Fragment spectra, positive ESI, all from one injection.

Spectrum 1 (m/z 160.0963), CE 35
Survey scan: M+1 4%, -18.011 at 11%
DOMINANT [above 70% of base peak]: [56.0492 [C3H6N+]]
MAJOR [30-70%]: [58.0648 [C3H8N+]; 160.0963 [C7H14NO3+ (precursor)]]
MINOR [10-30%]: [72.0804 [C4H10N+]; 74.0598 [C3H8NO+]; 99.0435 [C5H7O2+]; 114.0910 [C6H12NO+]]
TRACE [below 10%]: [51.0315; 64.0288; 70.0952; 149.8911]
Interpretation: Likely formula C7H13NO3 ([M+H]+, ion C7H14NO3+). Confidence 0.96. Observed at 3.0 min.

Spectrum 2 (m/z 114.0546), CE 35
DOMINANT [above 70% of base peak]: [68.0491 [C4H6N+]]
MINOR [10-30%]: [51.0673; 55.0540 [C4H7+]; 58.0648 [C3H8N+]; 69.0696; 69.0715; 79.0539; 86.0598 [C4H8NO+]]
Interpretation: Ion formula C5H8NO2+; adduct and structure open. Class: Carboxylic acids and derivatives. Possibly formed in the source. Confidence 0.99. Observed at 2.9 min.

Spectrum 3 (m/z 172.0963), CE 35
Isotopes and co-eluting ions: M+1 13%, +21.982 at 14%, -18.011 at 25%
DOMINANT [above 70% of base peak]: [126.0909 [C7H12NO+]]
MAJOR [30-70%]: [55.0540 [C4H7+]; 172.0965 [C8H14NO3+ (precursor)]]
MINOR [10-30%]: [57.0696 [C4H9+]; 64.9685; 68.0494 [C4H6N+]; 70.0285 [C3H4NO+]; 72.0440 [C3H6NO+]; 80.9361; 108.0805 [C7H10N+]; 124.9094]
Interpretation: Likely formula C8H13NO3 ([M+H]+, ion C8H14NO3+). Confidence 0.86. Observed at 2.9 min.
Structure candidates for C8H13NO3 [M+H]+, most likely first: CC(C)CC1=NC(C(=O)O)CO1 4%; CC(C)CC1=NOC(C(=O)O)C1 4%; CC(C)CC1=CC(C(=O)O)NO1 3%; 5-tert-butyl-4,5-dihydro-1,2-oxazole-3-carboxylic acid, CC(C)(C)C1CC(C(=O)O)=NO1 3%; other 86%

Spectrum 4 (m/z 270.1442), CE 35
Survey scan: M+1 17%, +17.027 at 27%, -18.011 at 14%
DOMINANT [above 70% of base peak]: [86.0960 [C5H12N+]]
MINOR [10-30%]: [70.0648 [C4H8N+]; 72.0804 [C4H10N+]; 171.1123 [C8H15N2O2+]]
TRACE [below 10%]: [69.0554; 69.0696 [C5H9+]; 75.0592; 128.1682; 129.0735; 129.1018 [C6H13N2O+]; 142.0493 [C6H8NO3+]; 200.1045; 270.1440 [C12H20N3O4+ (precursor)]]
Interpretation: Ion formula probably C12H20N3O4+. Confidence 0.84. Observed at 3.1 min.

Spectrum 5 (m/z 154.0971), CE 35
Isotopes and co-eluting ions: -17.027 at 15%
DOMINANT [above 70% of base peak]: [154.0969 [C7H12N3O+ (precursor)]]
MINOR [10-30%]: [56.0492 [C3H6N+]; 70.0649 [C4H8N+]; 83.0600 [C4H7N2+]]
TRACE [below 10%]: [53.0005; 55.0539 [C4H7+]; 75.1010; 84.0805 [C5H10N+]; 89.0171; 126.0907; 126.1021 [C6H12N3+]]
Interpretation: Ion formula C7H12N3O+; adduct and structure open. Confidence 0.97. Observed at 3.1 min.

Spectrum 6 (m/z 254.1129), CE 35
DOMINANT [above 70% of base peak]: [70.0647 [C4H8N+]]
MINOR [10-30%]: [87.0436 [C4H7O2+]; 98.0596 [C5H8NO+]; 183.0756 [C8H11N2O3+]]
TRACE [below 10%]: [151.8410; 154.9691]
Interpretation: Ion formula C11H16N3O4+; adduct and structure open. Class: Carboxylic acids and derivatives. Confidence 0.99. Observed at 3.0 min.

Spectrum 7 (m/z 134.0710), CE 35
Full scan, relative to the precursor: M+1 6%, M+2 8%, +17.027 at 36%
DOMINANT [above 70% of base peak]: [134.0707 [C7H8N3+ (precursor)]]
MINOR [10-30%]: [93.0442 [C5H5N2+]]
TRACE [below 10%]: [50.9321; 62.9784; 102.0361]
Interpretation: Ion formula C7H8N3+; adduct and structure open. Confidence 0.98. Observed at 3.0 min.

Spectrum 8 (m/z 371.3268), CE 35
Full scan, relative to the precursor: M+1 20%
DOMINANT [above 70% of base peak]: [268.2625 [C17H34NO+]]
Interpretation: Ion formula C21H43N2O3+; adduct and structure open. Confidence 1.00. Observed at 3.1 min.

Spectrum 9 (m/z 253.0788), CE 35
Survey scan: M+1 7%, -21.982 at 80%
DOMINANT [above 70% of base peak]: [253.0786 [C9H14N2NaO5+ (precursor)]]
TRACE [below 10%]: [98.9836; 127.0496 [C5H7N2O2+]; 186.0532; 187.1891]
Interpretation: Likely formula C9H14N2O5 ([M+Na]+, ion C9H14N2NaO5+). Class: Carboxylic acids and derivatives. Another ion of the same compound would help confirm this. Confidence 0.91. Observed at 2.9 min.

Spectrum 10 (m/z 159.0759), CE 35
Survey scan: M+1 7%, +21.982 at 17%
DOMINANT [above 70% of base peak]: [98.0596 [C5H8NO+]]
MAJOR [30-70%]: [55.0176 [C3H3O+]; 55.0540 [C4H7+]; 56.0492 [C3H6N+]]
MINOR [10-30%]: [70.0648 [C4H8N+]; 100.0752 [C5H10NO+]]
TRACE [below 10%]: [72.0440; 100.0389 [C4H6NO2+]; 115.0861 [C5H11N2O+]; 159.0759 [C6H11N2O3+ (precursor)]]
Interpretation: Ion formula C6H11N2O3+; adduct and structure open. Confidence 0.99. Observed at 3.1 min.
Structure candidates for C6H10N2O3 [M+H]+, most likely first: (5-oxopyrrolidin-2-yl)methylcarbamic acid, O=C(O)NCC1CCC(=O)N1 8%; 3-(2-oxo-1,3-oxazolidin-5-yl)propanamide, NC(=O)CCC1CNC(=O)O1 5%; (6-oxopiperidin-3-yl)carbamic acid, O=C(O)NC1CCC(=O)NC1 3%; other 84%

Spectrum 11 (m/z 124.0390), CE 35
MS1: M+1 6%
DOMINANT [above 70% of base peak]: [124.0388 [C6H6NO2+ (precursor)]]
MAJOR [30-70%]: [96.0440 [C5H6NO+]]
MINOR [10-30%]: [80.0491 [C5H6N+]]
TRACE [below 10%]: [53.0383 [C4H5+]; 68.0491 [C4H6N+]; 78.0335 [C5H4N+]; 112.0388]
Interpretation: nicotinic acid, C6H5NO2, [M+H]+, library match (level 2). SMILES O=C(O)c1cccnc1 Could also be Isonicotinic acid (O=C(O)c1ccncc1). Compound class: Pyridines and derivatives. Observed at 2.9 min.

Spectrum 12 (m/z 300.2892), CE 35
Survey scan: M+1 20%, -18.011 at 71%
DOMINANT [above 70% of base peak]: [282.2783 [C18H36NO+]]
MAJOR [30-70%]: [89.0592]
MINOR [10-30%]: [72.0804 [C4H10N+]; 133.0854; 144.0650; 252.2678 [C17H34N+]; 264.2677 [C18H34N+]; 283.1745]
TRACE [below 10%]: [57.0696 [C4H9+]; 59.0601; 67.0539 [C5H7+]; 69.0696 [C5H9+]; 81.0696 [C6H9+]; 283.2800]
Interpretation: Ion formula C18H38NO2+; adduct and structure open. Confidence 1.00. Observed at 3.0 min.

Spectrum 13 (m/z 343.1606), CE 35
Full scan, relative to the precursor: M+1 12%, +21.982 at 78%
DOMINANT [above 70% of base peak]: [70.0648 [C4H8N+]]
MAJOR [30-70%]: [183.0758 [C8H11N2O3+]]
MINOR [10-30%]: [155.0808 [C7H11N2O2+]; 240.2314]
TRACE [below 10%]: [141.1016; 226.1181 [C10H16N3O3+]; 254.1129 [C11H16N3O4+]]
Interpretation: Ion formula C14H23N4O6+; adduct and structure open. Confidence 0.92. Observed at 3.0 min.

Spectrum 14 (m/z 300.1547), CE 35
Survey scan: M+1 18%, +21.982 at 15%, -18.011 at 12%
DOMINANT [above 70% of base peak]: [128.0701 [C6H10NO2+]]
TRACE [below 10%]: [84.0804 [C5H10N+]; 89.0592 [C4H9O2+]; 133.0854 [C6H13O3+]; 156.0649 [C7H10NO3+]; 269.1122 [C12H17N2O5+]]
Interpretation: Likely formula C13H21N3O5 ([M+H]+, ion C13H22N3O5+). Class: Carboxylic acids and derivatives. Confidence 1.00. Observed at 3.1 min.

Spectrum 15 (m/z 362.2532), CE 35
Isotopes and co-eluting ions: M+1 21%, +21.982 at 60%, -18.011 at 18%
DOMINANT [above 70% of base peak]: [76.0389 [C2H6NO2+]; 81.0695 [C6H9+]; 95.0850 [C7H11+]; 251.1997 [C16H27O2+]; 326.2319 [C18H32NO4+]]
MAJOR [30-70%]: [93.0695 [C7H9+]; 109.1006 [C8H13+]; 123.1163 [C9H15+]; 255.0677; 280.2260 [C17H30NO2+]; 308.2202 [C18H30NO3+]]
MINOR [10-30%]: [67.0539 [C5H7+]; 118.0712; 196.2015]
Interpretation: Likely formula C18H35NO6 ([M+H]+, ion C18H36NO6+). Confidence 0.92. Observed at 3.0 min.
Structure candidates for C18H35NO6 [M+H]+, most likely first: O=C(O)CNC(=O)CCCCCCCC(O)C(O)CCCCCCO (in silico) 19%; other 81%

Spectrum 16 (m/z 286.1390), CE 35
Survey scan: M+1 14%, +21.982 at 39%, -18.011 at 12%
DOMINANT [above 70% of base peak]: [98.0596 [C5H8NO+]]
MAJOR [30-70%]: [70.0648 [C4H8N+]; 88.0752 [C4H10NO+]]
MINOR [10-30%]: [86.0596 [C4H8NO+]; 86.0960 [C5H12N+]; 126.0545 [C6H8NO2+]; 143.0810 [C6H11N2O2+]; 145.0965 [C6H13N2O2+]]
TRACE [below 10%]: [59.0601 [C2H7N2+]; 84.0441 [C4H6NO+]; 121.1526; 144.0647 [C6H10NO3+]; 241.1175 [C11H17N2O4+]; 268.1652]
Interpretation: Ion formula probably C12H20N3O5+. Class: Carboxylic acids and derivatives. Confidence 0.83. Observed at 3.0 min.
Structure candidates for C12H19N3O5 [M+H]+, most likely first: Glycyl-prolyl-hydroxyproline, NCC(=O)N1CCCC1C(=O)N1CC(O)CC1C(=O)O 10%; NCC(=O)N1CC(O)CC1C(=O)N1CCCC1C(=O)O 3%; other 87%

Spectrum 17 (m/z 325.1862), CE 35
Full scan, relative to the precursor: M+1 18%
DOMINANT [above 70% of base peak]: [129.1017 [C6H13N2O+]]
MAJOR [30-70%]: [72.0804 [C4H10N+]; 98.0596 [C5H8NO+]]
MINOR [10-30%]: [70.0648 [C4H8N+]; 126.0545 [C6H8NO2+]; 169.0966 [C8H13N2O2+]; 179.0809 [C9H11N2O2+]; 197.0915 [C9H13N2O3+]]
TRACE [below 10%]: [153.8889; 210.1228 [C10H16N3O2+]; 254.1133 [C11H16N3O4+]; 307.1763]
Interpretation: Likely formula C15H24N4O4 ([M+H]+, ion C15H25N4O4+). Class: Carboxylic acids and derivatives. Confidence 0.94. Observed at 3.1 min.
Structure candidates for C15H24N4O4 [M+H]+, most likely first: CC(NC(=O)C1CCCN1C=O)C(=O)NCC(=O)N1CCCC1 (in silico) 16%; other 84%

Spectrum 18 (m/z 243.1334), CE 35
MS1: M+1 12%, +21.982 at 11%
DOMINANT [above 70% of base peak]: [84.0439 [C4H6NO+]; 86.0959 [C5H12N+]]
MAJOR [30-70%]: [132.1013 [C6H14NO2+]; 197.1277 [C10H17N2O2+]]
TRACE [below 10%]: [70.0647 [C4H8N+]; 129.0652 [C5H9N2O2+]; 141.0652; 243.1331 [C11H19N2O4+ (precursor)]]
Interpretation: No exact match. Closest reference: Pyroglutamylvaline, CC(C)C(NC(=O)C1CCC(=O)N1)C(=O)O ([M+H]+ 229.1183), shifted by +14.0157 (+CH2). Formula C11H18N2O4, [M+H]+. Most simply one more CH2 (methylated form or homolog), position undetermined. Treat the relationship as a lead only. Observed at 3.1 min.

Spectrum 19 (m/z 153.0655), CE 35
DOMINANT [above 70% of base peak]: [153.0653 [C7H9N2O2+ (precursor)]]
MAJOR [30-70%]: [126.0545 [C6H8NO2+]]
MINOR [10-30%]: [110.0596 [C6H8NO+]]
TRACE [below 10%]: [53.0382 [C4H5+]; 70.0284 [C3H4NO+]; 80.0491 [C5H6N+]; 82.0647 [C5H8N+]; 84.0440 [C4H6NO+]; 92.0492 [C6H6N+]; 96.0439 [C5H6NO+]; 108.0440 [C6H6NO+]; 122.0232 [C6H4NO2+]; 125.1067; 136.0389 [C7H6NO2+]]
Interpretation: Ion formula C7H9N2O2+; adduct and structure open. Class: Pyridines and derivatives. Confidence 1.00. Observed at 3.1 min.

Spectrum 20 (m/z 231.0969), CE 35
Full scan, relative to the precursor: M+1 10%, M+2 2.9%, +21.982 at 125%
DOMINANT [above 70% of base peak]: [114.0546 [C5H8NO2+]]
MAJOR [30-70%]: [68.0492 [C4H6N+]]
MINOR [10-30%]: [86.0598 [C4H8NO+]; 142.0496 [C6H8NO3+]]
TRACE [below 10%]: [58.0649 [C3H8N+]; 128.0702 [C6H10NO2+]; 203.1022]
Interpretation: Likely formula C9H14N2O5 ([M+H]+, ion C9H15N2O5+). Class: Carboxylic acids and derivatives. Confidence 0.98. Observed at 2.9 min.
Structure candidates for C9H14N2O5 [M+H]+, most likely first: COC(=O)CNC(=O)C1CC(O)CN1C=O (in silico) 15%; CC(NC(=O)C1CC(O)CN1C=O)C(=O)O (in silico) 3%; other 82%

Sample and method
Source: Homo sapiens
Mass spectrometer: Obitrap ID-X Tribrid
Study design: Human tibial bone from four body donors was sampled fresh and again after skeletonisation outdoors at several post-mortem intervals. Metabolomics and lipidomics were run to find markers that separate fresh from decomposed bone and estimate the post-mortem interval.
Run details: decomposition stage: Fresh; material: tibial bone; clinical group: deceased body donor; method: HILIC, positive ESI, metabolomics; time: 2-10 days (fresh, pre-placement)
Study: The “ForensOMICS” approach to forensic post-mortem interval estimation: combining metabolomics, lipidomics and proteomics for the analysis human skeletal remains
